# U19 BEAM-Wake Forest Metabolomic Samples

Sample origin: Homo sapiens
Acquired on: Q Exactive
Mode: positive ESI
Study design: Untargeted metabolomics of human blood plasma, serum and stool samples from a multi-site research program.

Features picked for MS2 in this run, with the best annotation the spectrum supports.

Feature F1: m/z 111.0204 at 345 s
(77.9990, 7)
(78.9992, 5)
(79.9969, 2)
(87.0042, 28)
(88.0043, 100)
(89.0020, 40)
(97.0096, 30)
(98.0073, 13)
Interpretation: Unassigned.

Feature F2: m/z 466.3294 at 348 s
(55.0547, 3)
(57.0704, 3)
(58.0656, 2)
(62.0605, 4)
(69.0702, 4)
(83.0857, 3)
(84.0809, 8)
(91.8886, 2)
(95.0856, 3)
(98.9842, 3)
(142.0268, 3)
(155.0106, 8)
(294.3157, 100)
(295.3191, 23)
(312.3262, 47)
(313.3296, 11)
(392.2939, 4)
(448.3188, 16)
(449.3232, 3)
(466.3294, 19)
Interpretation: Ion C23H49NO6P+, likely [M+H]+ of C23H48NO6P; structure open. Estimated probability 0.97.
Peak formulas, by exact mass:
62.0605: C2H8NO+
69.0702: C5H9+
84.0809: C5H10N+
155.0106: C3H8O5P+
294.3157: C20H40N+
312.3262: C20H42NO+
392.2939: C20H43NO4P+
448.3188: C23H47NO5P+
466.3294: C23H49NO6P+ (precursor)

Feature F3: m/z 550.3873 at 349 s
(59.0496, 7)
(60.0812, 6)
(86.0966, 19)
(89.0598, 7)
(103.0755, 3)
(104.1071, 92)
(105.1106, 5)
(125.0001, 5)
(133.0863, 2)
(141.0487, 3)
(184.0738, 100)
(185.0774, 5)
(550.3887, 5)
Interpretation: Fragments are those of a lysophosphatidylcholine. Mass fits LPC 20:1, C28H56NO7P, as [M+H]+.
Peak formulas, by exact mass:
59.0496: C3H7O+
60.0812: C3H10N+
86.0966: C5H12N+
104.1071: C5H14NO+
125.0001: C2H6O4P+
184.0738: C5H15NO4P+
550.3887: C28H57NO7P+ (precursor)

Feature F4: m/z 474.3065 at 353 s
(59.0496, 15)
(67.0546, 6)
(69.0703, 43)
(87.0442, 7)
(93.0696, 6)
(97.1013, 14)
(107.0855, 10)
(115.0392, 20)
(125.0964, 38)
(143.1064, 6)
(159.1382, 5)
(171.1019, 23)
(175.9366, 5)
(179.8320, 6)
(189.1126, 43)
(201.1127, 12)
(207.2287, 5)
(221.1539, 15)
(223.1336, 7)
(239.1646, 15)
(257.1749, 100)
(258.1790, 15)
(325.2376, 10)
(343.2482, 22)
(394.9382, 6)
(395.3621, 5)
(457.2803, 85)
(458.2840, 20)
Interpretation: Ion C24H44NO8+, likely [M+NH4]+ of C24H40O8; structure open. Estimated probability 0.97.
Peak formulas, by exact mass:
59.0496: C3H7O+
67.0546: C5H7+
69.0703: C5H9+
87.0442: C4H7O2+
93.0696: C7H9+
97.1013: C7H13+
107.0855: C8H11+
115.0392: C5H7O3+
125.0964: C8H13O+
143.1064: C8H15O2+
159.1382: C9H19O2+
171.1019: C9H15O3+
189.1126: C9H17O4+
201.1127: C10H17O4+
221.1539: C14H21O2+
223.1336: C13H19O3+
239.1646: C14H23O3+
257.1749: C14H25O4+
325.2376: C19H33O4+
343.2482: C19H35O5+
457.2803: C24H41O8+

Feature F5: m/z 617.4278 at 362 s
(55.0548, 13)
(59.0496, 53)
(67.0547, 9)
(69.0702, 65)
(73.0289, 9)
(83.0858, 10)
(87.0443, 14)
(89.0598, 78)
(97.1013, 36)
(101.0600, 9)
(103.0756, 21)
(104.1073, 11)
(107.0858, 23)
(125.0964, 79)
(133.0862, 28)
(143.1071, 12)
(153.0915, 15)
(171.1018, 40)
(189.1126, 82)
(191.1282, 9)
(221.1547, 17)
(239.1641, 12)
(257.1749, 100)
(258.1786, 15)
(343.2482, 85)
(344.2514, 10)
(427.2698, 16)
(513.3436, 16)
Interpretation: Ion C33H61O10+, likely [M+H]+ of C33H60O10; structure open. Estimated probability 0.91.
Peak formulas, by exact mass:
55.0548: C4H7+
59.0496: C3H7O+
67.0547: C5H7+
69.0702: C5H9+
73.0289: C3H5O2+
83.0858: C6H11+
87.0443: C4H7O2+
89.0598: C4H9O2+
97.1013: C7H13+
101.0600: C5H9O2+
103.0756: C5H11O2+
107.0858: C8H11+
125.0964: C8H13O+
133.0862: C6H13O3+
143.1071: C8H15O2+
153.0915: C9H13O2+
171.1018: C9H15O3+
189.1126: C9H17O4+
191.1282: C9H19O4+
221.1547: C14H21O2+
239.1641: C14H23O3+
257.1749: C14H25O4+
343.2482: C19H35O5+
427.2698: C23H39O7+
513.3436: C28H49O8+

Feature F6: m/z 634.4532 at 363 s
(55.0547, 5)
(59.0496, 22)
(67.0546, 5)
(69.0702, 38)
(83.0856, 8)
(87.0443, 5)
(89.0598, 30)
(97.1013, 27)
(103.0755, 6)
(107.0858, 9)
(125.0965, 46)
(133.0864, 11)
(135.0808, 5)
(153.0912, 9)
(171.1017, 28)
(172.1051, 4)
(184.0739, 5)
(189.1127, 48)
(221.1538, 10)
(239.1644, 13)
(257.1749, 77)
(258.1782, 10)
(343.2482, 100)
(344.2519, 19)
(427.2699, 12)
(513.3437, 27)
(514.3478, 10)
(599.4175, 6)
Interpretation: Ion C33H64NO10+, likely [M+NH4]+ of C33H60O10; structure open. Estimated probability 0.94.
Peak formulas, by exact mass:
55.0547: C4H7+
59.0496: C3H7O+
67.0546: C5H7+
69.0702: C5H9+
83.0856: C6H11+
87.0443: C4H7O2+
89.0598: C4H9O2+
97.1013: C7H13+
103.0755: C5H11O2+
107.0858: C8H11+
125.0965: C8H13O+
133.0864: C6H13O3+
135.0808: C9H11O+
153.0912: C9H13O2+
171.1017: C9H15O3+
189.1127: C9H17O4+
221.1538: C14H21O2+
239.1644: C14H23O3+
257.1749: C14H25O4+
343.2482: C19H35O5+
599.4175: C33H59O9+

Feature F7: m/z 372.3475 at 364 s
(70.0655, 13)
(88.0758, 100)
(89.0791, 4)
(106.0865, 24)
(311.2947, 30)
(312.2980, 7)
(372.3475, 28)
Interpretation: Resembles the [M+H]+ spectrum of Lauryl diethanolamide (CCCCCCCCCCCC(=O)N(CCO)CCO, m/z 288.2533); the precursor differs by +C6H12. 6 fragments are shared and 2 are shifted. Formula C22H45NO3, [M+H]+. Likely change: C6H12 more (longer chain). The scaffold is a hypothesis.
Peak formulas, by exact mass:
70.0655: C4H8N+
88.0758: C4H10NO+
106.0865: C4H12NO2+
311.2947: C20H39O2+
372.3475: C22H46NO3+ (precursor)

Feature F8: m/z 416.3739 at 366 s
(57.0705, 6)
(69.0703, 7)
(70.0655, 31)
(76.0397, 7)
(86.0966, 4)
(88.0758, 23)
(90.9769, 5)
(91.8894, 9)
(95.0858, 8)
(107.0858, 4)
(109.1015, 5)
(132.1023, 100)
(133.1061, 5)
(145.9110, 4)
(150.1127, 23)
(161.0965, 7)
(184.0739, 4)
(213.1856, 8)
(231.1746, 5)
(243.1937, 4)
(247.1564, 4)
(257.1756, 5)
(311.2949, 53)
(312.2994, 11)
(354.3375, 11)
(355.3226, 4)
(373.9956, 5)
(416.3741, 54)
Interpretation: Ion C24H50NO4+, likely [M+H]+ of C24H49NO4; structure open. Class: Fatty Acyls. Estimated probability 0.95.
Peak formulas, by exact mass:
57.0705: C4H9+
69.0703: C5H9+
70.0655: C4H8N+
76.0397: C2H6NO2+
86.0966: C5H12N+
88.0758: C4H10NO+
95.0858: C7H11+
107.0858: C8H11+
109.1015: C8H13+
132.1023: C6H14NO2+
150.1127: C6H16NO3+
161.0965: C11H13O+
213.1856: C13H25O2+
311.2949: C20H39O2+
354.3375: C22H44NO2+
416.3741: C24H50NO4+ (precursor)
Possible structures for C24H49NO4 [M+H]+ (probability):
CCCCCCCCCCCCCCCCCC(=O)OCCN(CCO)CCO 21%
other 79%

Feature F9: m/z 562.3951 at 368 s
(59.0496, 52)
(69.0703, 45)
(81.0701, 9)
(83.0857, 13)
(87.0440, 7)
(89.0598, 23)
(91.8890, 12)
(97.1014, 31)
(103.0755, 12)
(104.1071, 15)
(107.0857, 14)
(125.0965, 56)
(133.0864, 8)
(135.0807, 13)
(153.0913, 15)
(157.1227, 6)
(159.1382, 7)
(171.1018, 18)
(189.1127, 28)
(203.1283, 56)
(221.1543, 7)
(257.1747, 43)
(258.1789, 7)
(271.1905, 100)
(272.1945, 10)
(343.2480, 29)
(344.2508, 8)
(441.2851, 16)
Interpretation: Ion C29H56NO9+, likely [M+NH4]+ of C29H52O9; structure open. Estimated probability 0.97.
Peak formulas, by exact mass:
59.0496: C3H7O+
69.0703: C5H9+
81.0701: C6H9+
83.0857: C6H11+
87.0440: C4H7O2+
89.0598: C4H9O2+
97.1014: C7H13+
103.0755: C5H11O2+
107.0857: C8H11+
125.0965: C8H13O+
133.0864: C6H13O3+
135.0807: C9H11O+
153.0913: C9H13O2+
157.1227: C9H17O2+
159.1382: C9H19O2+
171.1018: C9H15O3+
189.1127: C9H17O4+
203.1283: C10H19O4+
221.1543: C14H21O2+
257.1747: C14H25O4+
271.1905: C15H27O4+
343.2480: C19H35O5+

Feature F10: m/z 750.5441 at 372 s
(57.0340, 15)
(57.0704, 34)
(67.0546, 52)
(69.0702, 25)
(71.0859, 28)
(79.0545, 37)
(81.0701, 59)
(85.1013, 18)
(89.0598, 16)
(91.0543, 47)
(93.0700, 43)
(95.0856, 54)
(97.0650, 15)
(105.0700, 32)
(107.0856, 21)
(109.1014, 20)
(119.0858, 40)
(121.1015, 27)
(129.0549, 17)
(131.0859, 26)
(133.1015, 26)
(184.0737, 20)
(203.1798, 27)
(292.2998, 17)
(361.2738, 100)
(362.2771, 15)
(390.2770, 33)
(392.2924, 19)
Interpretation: Ion formula C43H77NO7P+; adduct and structure open. Class: Glycerophospholipids. Estimated probability 0.96.
Peak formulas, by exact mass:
57.0340: C3H5O+
57.0704: C4H9+
67.0546: C5H7+
69.0702: C5H9+
71.0859: C5H11+
79.0545: C6H7+
81.0701: C6H9+
85.1013: C6H13+
91.0543: C7H7+
93.0700: C7H9+
95.0856: C7H11+
97.0650: C6H9O+
105.0700: C8H9+
107.0856: C8H11+
109.1014: C8H13+
119.0858: C9H11+
121.1015: C9H13+
129.0549: C6H9O3+
131.0859: C10H11+
133.1015: C10H13+
184.0737: C5H15NO4P+
203.1798: C15H23+
292.2998: C20H38N+
361.2738: C23H37O3+
390.2770: C20H41NO4P+
392.2924: C20H43NO4P+

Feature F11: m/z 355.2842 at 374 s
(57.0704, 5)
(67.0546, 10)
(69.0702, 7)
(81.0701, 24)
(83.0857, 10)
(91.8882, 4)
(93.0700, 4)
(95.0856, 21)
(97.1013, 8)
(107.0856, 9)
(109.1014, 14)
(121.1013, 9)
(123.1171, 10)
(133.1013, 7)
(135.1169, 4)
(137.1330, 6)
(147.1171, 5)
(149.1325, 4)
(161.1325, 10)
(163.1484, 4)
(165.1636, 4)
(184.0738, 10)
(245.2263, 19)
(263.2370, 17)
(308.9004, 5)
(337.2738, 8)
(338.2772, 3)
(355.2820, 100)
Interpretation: [M+H]+ of C21H38O4. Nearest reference: MG 18:2; the fit is partial.
Peak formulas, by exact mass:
81.0701: C6H9+
83.0857: C6H11+
93.0700: C7H9+
95.0856: C7H11+
97.1013: C7H13+
107.0856: C8H11+
109.1014: C8H13+
121.1013: C9H13+
123.1171: C9H15+
133.1013: C10H13+
135.1169: C10H15+
137.1330: C10H17+
147.1171: C11H15+
149.1325: C11H17+
161.1325: C12H17+
163.1484: C12H19+
165.1636: C12H21+
245.2263: C18H29+
263.2370: C18H31O+
337.2738: C21H37O3+
355.2820: C21H39O4+ (precursor)

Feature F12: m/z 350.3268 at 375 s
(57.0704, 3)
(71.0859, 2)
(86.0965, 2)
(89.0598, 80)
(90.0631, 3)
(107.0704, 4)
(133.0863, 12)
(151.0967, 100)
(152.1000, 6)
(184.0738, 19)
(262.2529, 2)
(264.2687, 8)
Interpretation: Ion C19H44NO4+, likely [M+NH4]+ of C19H40O4; structure open. Estimated probability 0.94.
Peak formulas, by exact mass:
151.0967: C6H15O4+
264.2687: C18H34N+
Possible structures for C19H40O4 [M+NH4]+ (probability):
2-[2-(2-tridecoxyethoxy)ethoxy]ethanol, CCCCCCCCCCCCCOCCOCCOCCO 50%
2-[2-(2-tridecan-2-yloxyethoxy)ethoxy]ethanol, CCCCCCCCCCCC(C)OCCOCCOCCO 9%
other 41%

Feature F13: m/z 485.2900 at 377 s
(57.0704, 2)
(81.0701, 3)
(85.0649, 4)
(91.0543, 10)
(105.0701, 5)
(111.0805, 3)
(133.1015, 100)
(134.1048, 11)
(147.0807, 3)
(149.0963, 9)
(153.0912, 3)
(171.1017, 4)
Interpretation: Level 3: C29H40O6 | [M+H]+ | CCCc1ccc(C2OC(C(O)CO)C3OC(c4ccc(CCC)cc4)OC(CCC)C3O2)cc1 or isomer.
Peak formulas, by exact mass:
91.0543: C7H7+
105.0701: C8H9+
111.0805: C7H11O+
133.1015: C10H13+
147.0807: C10H11O+
149.0963: C10H13O+
153.0912: C9H13O2+

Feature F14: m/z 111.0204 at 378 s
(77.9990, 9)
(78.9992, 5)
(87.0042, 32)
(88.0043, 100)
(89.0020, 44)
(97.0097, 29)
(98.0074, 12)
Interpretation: No annotation.

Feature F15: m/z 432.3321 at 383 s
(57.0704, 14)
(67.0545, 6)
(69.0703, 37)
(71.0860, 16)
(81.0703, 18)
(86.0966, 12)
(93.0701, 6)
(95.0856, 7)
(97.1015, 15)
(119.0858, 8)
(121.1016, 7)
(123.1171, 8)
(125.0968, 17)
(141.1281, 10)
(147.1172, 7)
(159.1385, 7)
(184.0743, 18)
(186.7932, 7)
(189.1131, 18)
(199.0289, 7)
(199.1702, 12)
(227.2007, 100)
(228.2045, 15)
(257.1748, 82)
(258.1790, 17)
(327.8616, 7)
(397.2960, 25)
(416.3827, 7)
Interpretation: Ion C23H46NO6+, likely [M+NH4]+ of C23H42O6; structure open. Estimated probability 0.96.
Peak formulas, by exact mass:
57.0704: C4H9+
67.0545: C5H7+
69.0703: C5H9+
71.0860: C5H11+
81.0703: C6H9+
93.0701: C7H9+
95.0856: C7H11+
97.1015: C7H13+
119.0858: C9H11+
121.1016: C9H13+
123.1171: C9H15+
125.0968: C8H13O+
141.1281: C9H17O+
147.1172: C11H15+
159.1385: C9H19O2+
184.0743: C9H12O4+•
189.1131: C9H17O4+
199.1702: C12H23O2+
227.2007: C14H27O2+
257.1748: C14H25O4+
397.2960: C23H41O5+
Possible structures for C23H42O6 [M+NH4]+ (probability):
CCCCCCCCC(=O)OCC(C)(C)COC(=O)CCCCCCCC(=O)O (in silico) 17%
other 83%

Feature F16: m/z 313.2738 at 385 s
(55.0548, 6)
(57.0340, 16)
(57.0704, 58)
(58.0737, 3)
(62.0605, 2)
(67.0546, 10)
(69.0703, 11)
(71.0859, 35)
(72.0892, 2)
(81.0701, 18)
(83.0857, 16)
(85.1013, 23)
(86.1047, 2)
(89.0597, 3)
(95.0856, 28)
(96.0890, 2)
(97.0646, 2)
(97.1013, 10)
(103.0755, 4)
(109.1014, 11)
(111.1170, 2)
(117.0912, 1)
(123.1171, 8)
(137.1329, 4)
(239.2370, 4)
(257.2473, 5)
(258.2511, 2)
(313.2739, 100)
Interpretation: Ion formula C19H37O3+; adduct and structure open. Estimated probability 1.00.
Peak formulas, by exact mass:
55.0548: C4H7+
57.0340: C3H5O+
57.0704: C4H9+
67.0546: C5H7+
69.0703: C5H9+
71.0859: C5H11+
81.0701: C6H9+
83.0857: C6H11+
85.1013: C6H13+
95.0856: C7H11+
97.1013: C7H13+
103.0755: C5H11O2+
109.1014: C8H13+
111.1170: C8H15+
123.1171: C9H15+
137.1329: C10H17+
239.2370: C16H31O+
257.2473: C16H33O2+
313.2739: C19H37O3+ (precursor)

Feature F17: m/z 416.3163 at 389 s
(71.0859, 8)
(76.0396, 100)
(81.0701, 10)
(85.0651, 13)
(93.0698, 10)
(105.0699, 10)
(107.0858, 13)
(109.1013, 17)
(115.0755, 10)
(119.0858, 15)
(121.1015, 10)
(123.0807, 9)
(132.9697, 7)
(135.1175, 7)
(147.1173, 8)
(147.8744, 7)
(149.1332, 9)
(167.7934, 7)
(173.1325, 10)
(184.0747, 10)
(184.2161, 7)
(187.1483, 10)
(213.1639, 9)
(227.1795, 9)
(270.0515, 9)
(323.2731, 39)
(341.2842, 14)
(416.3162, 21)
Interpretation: Ion formula C26H42NO3+; adduct and structure open. Estimated probability 1.00.
Peak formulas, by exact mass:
71.0859: C5H11+
76.0396: C2H6NO2+
81.0701: C6H9+
85.0651: C5H9O+
93.0698: C7H9+
105.0699: C8H9+
107.0858: C8H11+
109.1013: C8H13+
115.0755: C6H11O2+
119.0858: C9H11+
121.1015: C9H13+
123.0807: C8H11O+
135.1175: C10H15+
147.1173: C11H15+
149.1332: C11H17+
173.1325: C13H17+
187.1483: C14H19+
213.1639: C16H21+
227.1795: C17H23+
323.2731: C24H35+
341.2842: C24H37O+
416.3162: C26H42NO3+ (precursor)

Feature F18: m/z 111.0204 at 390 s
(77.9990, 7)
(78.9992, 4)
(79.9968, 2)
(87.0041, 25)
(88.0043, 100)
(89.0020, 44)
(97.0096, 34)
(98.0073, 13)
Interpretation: No confident match or formula.

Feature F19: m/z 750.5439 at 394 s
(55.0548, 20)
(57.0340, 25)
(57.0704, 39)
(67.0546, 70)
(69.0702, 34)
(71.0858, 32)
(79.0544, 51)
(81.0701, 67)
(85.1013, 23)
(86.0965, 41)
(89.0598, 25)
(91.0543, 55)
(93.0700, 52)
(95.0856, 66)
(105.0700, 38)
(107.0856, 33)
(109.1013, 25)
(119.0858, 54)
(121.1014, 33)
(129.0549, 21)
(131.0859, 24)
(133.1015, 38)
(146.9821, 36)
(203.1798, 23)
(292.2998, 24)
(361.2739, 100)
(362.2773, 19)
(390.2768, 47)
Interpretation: Ion formula C43H77NO7P+; adduct and structure open. Estimated probability 0.96.
Peak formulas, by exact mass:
55.0548: C4H7+
57.0340: C3H5O+
57.0704: C4H9+
67.0546: C5H7+
69.0702: C5H9+
71.0858: C5H11+
79.0544: C6H7+
81.0701: C6H9+
85.1013: C6H13+
86.0965: C5H12N+
91.0543: C7H7+
93.0700: C7H9+
95.0856: C7H11+
105.0700: C8H9+
107.0856: C8H11+
109.1013: C8H13+
119.0858: C9H11+
121.1014: C9H13+
129.0549: C6H9O3+
131.0859: C10H11+
133.1015: C10H13+
203.1798: C15H23+
292.2998: C20H38N+
361.2739: C23H37O3+
390.2768: C20H41NO4P+

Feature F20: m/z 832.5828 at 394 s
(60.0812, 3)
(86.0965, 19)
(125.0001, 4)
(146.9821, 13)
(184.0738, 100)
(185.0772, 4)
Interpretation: Lipid PC 40:7 (C48H82NO8P, [M+H]+); chains and positions are not fixed. Estimated probability 0.91.
Peak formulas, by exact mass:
86.0965: C5H12N+
125.0001: C2H6O4P+
184.0738: C5H15NO4P+
